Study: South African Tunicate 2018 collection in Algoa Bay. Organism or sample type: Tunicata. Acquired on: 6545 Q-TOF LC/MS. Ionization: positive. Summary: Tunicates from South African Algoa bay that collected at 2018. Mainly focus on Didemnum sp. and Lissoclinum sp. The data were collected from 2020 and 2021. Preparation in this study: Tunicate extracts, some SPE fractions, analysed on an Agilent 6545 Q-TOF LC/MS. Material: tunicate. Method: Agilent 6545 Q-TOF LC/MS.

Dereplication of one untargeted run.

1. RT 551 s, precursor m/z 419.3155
MZ=57.0700 i=937 ion=C4H9+, MZ=58.0732 i=75, MZ=71.0857 i=999 ion=C5H11+, MZ=81.0683 i=88, MZ=85.1010 i=180 ion=C6H13+, MZ=93.0678 i=55, MZ=121.0288 i=178 ion=C7H5O2+, MZ=149.0237 i=867 ion=C8H5O3+, MZ=150.0269 i=192, MZ=151.0278 i=24, MZ=167.0342 i=51, MZ=185.0811 i=32, MZ=213.0677 i=101, MZ=233.0089 i=60, MZ=262.0837 i=168
Neutral formula C26H42O4 ([M+H]+); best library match Diisononyl phthalate, SMILES CC(C)CCCCCCOC(=O)c1ccccc1C(=O)OCCCCCCC(C)C. Alternative with the same formula: Maxacalcitol (C=C1C(=CC=C2CCCC3(C)C2CCC3C(C)OCCC(C)(C)O)CC(O)CC1O). (Benzenoids > Benzene and substituted derivatives)

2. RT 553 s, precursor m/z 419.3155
MZ=57.0703 i=317 ion=C4H9+, MZ=71.0859 i=999 ion=C5H11+, MZ=72.0885 i=44, MZ=85.1010 i=290 ion=C6H13+, MZ=89.0593 i=44, MZ=112.1101 i=22, MZ=149.0234 i=539 ion=C8H5O3+, MZ=150.0270 i=32, MZ=150.0983 i=34, MZ=151.0957 i=25, MZ=279.1321 i=24
Precursor ion composition C26H43O4+; no structure assigned.

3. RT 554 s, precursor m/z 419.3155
MZ=57.0702 i=375 ion=C4H9+, MZ=58.0742 i=112, MZ=71.0858 i=999 ion=C5H11+, MZ=83.0845 i=65, MZ=85.1011 i=102 ion=C6H13+, MZ=86.1034 i=42, MZ=88.0746 i=28, MZ=93.0291 i=25, MZ=101.0426 i=20, MZ=119.0847 i=41, MZ=121.0287 i=23 ion=C7H5O2+, MZ=121.0987 i=24, MZ=122.1032 i=56, MZ=149.0233 i=909 ion=C8H5O3+, MZ=150.0272 i=121, MZ=184.1697 i=61, MZ=186.0518 i=44, MZ=375.1681 i=22
Formula C26H42O4, ion [M+H]+. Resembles Diisononyl phthalate (CC(C)CCCCCCOC(=O)c1ccccc1C(=O)OCCCCCCC(C)C) but not peak for peak; possibly an isomer. Class: Benzenoids / Benzene and substituted derivatives.

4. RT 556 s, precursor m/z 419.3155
MZ=57.0699 i=581 ion=C4H9+, MZ=71.0858 i=999 ion=C5H11+, MZ=85.1014 i=370 ion=C6H13+, MZ=89.0593 i=58, MZ=149.0231 i=904 ion=C8H5O3+, MZ=150.0269 i=106, MZ=151.0336 i=20, MZ=171.1370 i=30, MZ=271.1659 i=37, MZ=310.2151 i=35, MZ=378.2643 i=29
The ion is best explained as C26H43O4+.

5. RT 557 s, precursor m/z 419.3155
MZ=57.0703 i=686 ion=C4H9+, MZ=58.0732 i=53, MZ=67.0534 i=33, MZ=71.0856 i=715 ion=C5H11+, MZ=85.1007 i=147 ion=C6H13+, MZ=97.0631 i=23, MZ=121.0290 i=25 ion=C7H5O2+, MZ=149.0227 i=999 ion=C8H5O3+, MZ=150.0270 i=170, MZ=262.0822 i=35, MZ=341.1223 i=26, MZ=362.1814 i=22
Level 2: Diisononyl phthalate | C26H42O4 | [M+H]+ | CC(C)CCCCCCOC(=O)c1ccccc1C(=O)OCCCCCCC(C)C The isomer Maxacalcitol (C=C1C(=CC=C2CCCC3(C)C2CCC3C(C)OCCC(C)(C)O)CC(O)CC1O) fits about as well.

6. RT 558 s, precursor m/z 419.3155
MZ=57.0700 i=938 ion=C4H9+, MZ=71.0859 i=796 ion=C5H11+, MZ=85.1008 i=203 ion=C6H13+, MZ=86.1037 i=54, MZ=95.0867 i=23, MZ=121.0270 i=36, MZ=122.0315 i=24, MZ=149.0234 i=999 ion=C8H5O3+, MZ=150.0272 i=126, MZ=151.0294 i=43, MZ=184.0713 i=20, MZ=262.0779 i=30, MZ=276.0939 i=24
Putatively Diisononyl phthalate (C26H42O4, [M+H]+): CC(C)CCCCCCOC(=O)c1ccccc1C(=O)OCCCCCCC(C)C Regioisomers cannot be ruled out by MS2. (Benzene and substituted derivatives)

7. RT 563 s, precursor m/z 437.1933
MZ=55.0530 i=398, MZ=57.0691 i=868 ion=C4H9+, MZ=75.0254 i=980, MZ=79.0564 i=447, MZ=82.0470 i=143, MZ=95.0854 i=999 ion=C7H11+, MZ=95.1188 i=43, MZ=107.0850 i=907 ion=C8H11+, MZ=114.0353 i=531, MZ=133.0643 i=342 ion=C9H9O+, MZ=158.0725 i=404 ion=C11H10O+•, MZ=160.1122 i=272, MZ=165.0700 i=317 ion=C13H9+, MZ=210.1293 i=223, MZ=326.2851 i=120, MZ=353.2983 i=581
The ion is C24H30NaO6+. Another ion of the same compound would help confirm this. Confidence 0.96.

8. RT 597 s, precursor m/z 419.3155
MZ=55.0536 i=33, MZ=57.0325 i=37, MZ=57.0702 i=426 ion=C4H9+, MZ=58.0739 i=72, MZ=65.0386 i=337 ion=C5H5+, MZ=71.0857 i=235 ion=C5H11+, MZ=85.1001 i=68, MZ=93.0332 i=481 ion=C6H5O+, MZ=105.0703 i=25, MZ=121.0283 i=600 ion=C7H5O2+, MZ=122.0311 i=39, MZ=149.0232 i=999 ion=C8H5O3+, MZ=150.0276 i=85, MZ=184.0337 i=22, MZ=185.0387 i=28, MZ=194.0969 i=31
Level 2: Diisononyl phthalate | C26H42O4 | [M+H]+ | CC(C)CCCCCCOC(=O)c1ccccc1C(=O)OCCCCCCC(C)C Regioisomers cannot be ruled out by MS2. Compound class: Benzenoids > Benzene and substituted derivatives.

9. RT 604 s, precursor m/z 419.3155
MZ=55.0550 i=33, MZ=57.0703 i=999 ion=C4H9+, MZ=58.0724 i=63, MZ=65.0388 i=283 ion=C5H5+, MZ=66.0427 i=22, MZ=71.0858 i=235 ion=C5H11+, MZ=93.0337 i=488 ion=C6H5O+, MZ=120.0892 i=33, MZ=121.0281 i=173 ion=C7H5O2+, MZ=122.0317 i=71, MZ=149.0237 i=975 ion=C8H5O3+, MZ=149.1056 i=28, MZ=150.0262 i=122, MZ=153.0715 i=37, MZ=184.0352 i=35, MZ=186.0476 i=45, MZ=224.1426 i=32, MZ=236.1033 i=69
Diisononyl phthalate, C26H42O4, [M+H]+, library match (level 2). SMILES CC(C)CCCCCCOC(=O)c1ccccc1C(=O)OCCCCCCC(C)C A positional isomer or stereoisomer could give the same spectrum. Compound class: Benzene and substituted derivatives.

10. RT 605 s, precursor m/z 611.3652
MZ=57.0701 i=314 ion=C4H9+, MZ=125.1326 i=25, MZ=153.1286 i=34, MZ=160.1173 i=26, MZ=176.1202 i=21, MZ=198.1457 i=21, MZ=199.1677 i=20, MZ=283.2629 i=23, MZ=293.0724 i=153, MZ=294.0741 i=24, MZ=311.2936 i=104, MZ=312.0834 i=21, MZ=349.1355 i=125, MZ=350.1346 i=42, MZ=387.1151 i=296 ion=C24H20O3P+, MZ=388.1186 i=184, MZ=389.1205 i=45, MZ=443.1758 i=855 ion=C28H28O3P+, MZ=444.1805 i=212, MZ=445.1807 i=38, MZ=499.2390 i=999 ion=C32H36O3P+, MZ=500.2436 i=450, MZ=501.2462 i=107
Likely formula C40H51O3P ([M+H]+, ion C40H52O3P+). Likely class: Benzene and substituted derivatives. Confidence 0.92.

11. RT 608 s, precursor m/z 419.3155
MZ=57.0704 i=480 ion=C4H9+, MZ=65.0389 i=308 ion=C5H5+, MZ=66.0416 i=57, MZ=71.0861 i=81 ion=C5H11+, MZ=93.0334 i=445 ion=C6H5O+, MZ=94.0367 i=97, MZ=120.9927 i=48, MZ=121.0274 i=364 ion=C7H5O2+, MZ=122.0322 i=92, MZ=149.0226 i=999 ion=C8H5O3+, MZ=150.0262 i=43, MZ=171.1025 i=51, MZ=181.0892 i=33, MZ=186.0477 i=142, MZ=232.0027 i=30
[M+H]+, C26H42O4, CC(C)CCCCCCOC(=O)c1ccccc1C(=O)OCCCCCCC(C)C, Diisononyl phthalate [level 2] A positional isomer or stereoisomer could give the same spectrum. (Benzenoids / Benzene and substituted derivatives)

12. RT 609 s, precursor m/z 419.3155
MZ=57.0704 i=533 ion=C4H9+, MZ=58.0725 i=41, MZ=65.0392 i=53 ion=C5H5+, MZ=71.0857 i=429 ion=C5H11+, MZ=85.1008 i=30 ion=C6H13+, MZ=93.0323 i=54, MZ=109.1028 i=27, MZ=121.0273 i=100, MZ=136.9926 i=20, MZ=149.0230 i=999 ion=C8H5O3+, MZ=150.0266 i=47, MZ=159.1155 i=22, MZ=262.0830 i=21
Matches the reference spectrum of Diisononyl phthalate. Formula C26H42O4, ion [M+H]+, structure CC(C)CCCCCCOC(=O)c1ccccc1C(=O)OCCCCCCC(C)C. Stereochemistry is not determined. Belongs to Benzenoids > Benzene and substituted derivatives.

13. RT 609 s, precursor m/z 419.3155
MZ=57.0699 i=999 ion=C4H9+, MZ=58.0734 i=34, MZ=65.0392 i=262 ion=C5H5+, MZ=71.0848 i=279 ion=C5H11+, MZ=85.1006 i=56, MZ=93.0333 i=715 ion=C6H5O+, MZ=95.0835 i=37, MZ=121.0290 i=667 ion=C7H5O2+, MZ=121.1028 i=39, MZ=133.0668 i=75, MZ=149.0229 i=730 ion=C8H5O3+, MZ=150.0268 i=57, MZ=185.0433 i=42, MZ=186.0453 i=23, MZ=389.2412 i=80
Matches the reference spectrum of Diisononyl phthalate. Formula C26H42O4, ion [M+H]+, structure CC(C)CCCCCCOC(=O)c1ccccc1C(=O)OCCCCCCC(C)C. No standard was run, so an isomer is possible.

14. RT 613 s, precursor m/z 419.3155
MZ=57.0703 i=414 ion=C4H9+, MZ=65.0389 i=223 ion=C5H5+, MZ=66.0429 i=154, MZ=71.0859 i=115 ion=C5H11+, MZ=72.0877 i=39, MZ=93.0332 i=470 ion=C6H5O+, MZ=94.0364 i=31, MZ=121.0278 i=411 ion=C7H5O2+, MZ=122.0310 i=47, MZ=149.0235 i=999 ion=C8H5O3+, MZ=150.0262 i=115, MZ=151.0294 i=24, MZ=180.0674 i=39, MZ=184.0885 i=23, MZ=185.0436 i=39, MZ=186.0477 i=36, MZ=196.0947 i=26
[M+H]+, C26H42O4, CC(C)CCCCCCOC(=O)c1ccccc1C(=O)OCCCCCCC(C)C, Diisononyl phthalate [level 2] Stereochemistry is not determined.

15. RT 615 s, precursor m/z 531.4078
MZ=57.0702 i=309, MZ=62.9893 i=23, MZ=69.0709 i=25, MZ=71.0860 i=209 ion=C5H11+, MZ=72.0887 i=28, MZ=73.0280 i=187 ion=C3H5O2+, MZ=83.0847 i=79 ion=C6H11+, MZ=85.1014 i=197 ion=C6H13+, MZ=86.1040 i=27, MZ=97.1010 i=37 ion=C7H13+, MZ=99.1173 i=84 ion=C7H15+, MZ=105.0003 i=999 ion=C3H5O2S+, MZ=106.9959 i=68, MZ=111.1157 i=90, MZ=113.1317 i=65 ion=C8H17+, MZ=123.0110 i=241 ion=C3H7O3S+, MZ=133.0859 i=38, MZ=139.1123 i=22, MZ=159.0107 i=37 ion=C6H7O3S+, MZ=165.0880 i=24, MZ=175.1317 i=29, MZ=177.0221 i=35 ion=C6H9O4S+, MZ=177.1104 i=64, MZ=209.1169 i=21, MZ=273.1906 i=25, MZ=277.2139 i=23, MZ=291.1992 i=40 ion=C15H31O3S+, MZ=345.2085 i=182 ion=C18H33O4S+, MZ=346.2111 i=25, MZ=347.2093 i=34, MZ=515.3664 i=22, MZ=531.4064 i=25 ion=C30H59O5S+ (precursor)
C30H58O5S, [M+H]+: C(CCCCC(O)CCCCC)COC(=O)CCSCCC(=O)OCCCCCCCCCCCC or an isomer (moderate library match). Chain isomers are possible. (Organic acids and derivatives > Carboxylic acids and derivatives)

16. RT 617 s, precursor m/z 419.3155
MZ=57.0702 i=613 ion=C4H9+, MZ=65.0387 i=571 ion=C5H5+, MZ=71.0856 i=425 ion=C5H11+, MZ=81.0695 i=142, MZ=93.0330 i=342 ion=C6H5O+, MZ=94.0366 i=42, MZ=105.0690 i=36, MZ=121.0277 i=999 ion=C7H5O2+, MZ=122.0298 i=66, MZ=149.0235 i=957 ion=C8H5O3+, MZ=150.0262 i=207, MZ=168.0693 i=20, MZ=184.0361 i=76, MZ=186.0472 i=35, MZ=227.1792 i=30, MZ=236.1503 i=36, MZ=251.1360 i=32, MZ=347.0844 i=140
[M+H]+, C26H42O4, CC(C)CCCCCCOC(=O)c1ccccc1C(=O)OCCCCCCC(C)C, Diisononyl phthalate [level 2] No standard was run, so an isomer is possible.

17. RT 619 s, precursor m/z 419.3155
MZ=55.0547 i=63, MZ=57.0699 i=999 ion=C4H9+, MZ=65.0393 i=870 ion=C5H5+, MZ=69.0704 i=120, MZ=71.0854 i=96, MZ=85.1008 i=121 ion=C6H13+, MZ=93.0335 i=718 ion=C6H5O+, MZ=119.8703 i=41, MZ=121.0285 i=773 ion=C7H5O2+, MZ=149.0231 i=957 ion=C8H5O3+, MZ=150.0277 i=245, MZ=165.0743 i=31, MZ=183.0779 i=32, MZ=186.0185 i=34, MZ=186.0473 i=82, MZ=233.0093 i=76, MZ=263.1638 i=24, MZ=380.3289 i=86
Diisononyl phthalate, C26H42O4, [M+H]+, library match (level 2). SMILES CC(C)CCCCCCOC(=O)c1ccccc1C(=O)OCCCCCCC(C)C Regioisomers cannot be ruled out by MS2.

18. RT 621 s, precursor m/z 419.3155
MZ=57.0705 i=743 ion=C4H9+, MZ=58.0732 i=101, MZ=65.0386 i=24, MZ=71.0858 i=586 ion=C5H11+, MZ=72.0890 i=39, MZ=73.0288 i=35, MZ=85.1008 i=187 ion=C6H13+, MZ=121.0277 i=163 ion=C7H5O2+, MZ=128.1428 i=44, MZ=149.0229 i=999 ion=C8H5O3+, MZ=150.0249 i=72
[M+H]+ of Diisononyl phthalate (C26H42O4); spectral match. CC(C)CCCCCCOC(=O)c1ccccc1C(=O)OCCCCCCC(C)C The isomer Maxacalcitol (C=C1C(=CC=C2CCCC3(C)C2CCC3C(C)OCCC(C)(C)O)CC(O)CC1O) fits about as well. (Benzenoids > Benzene and substituted derivatives)
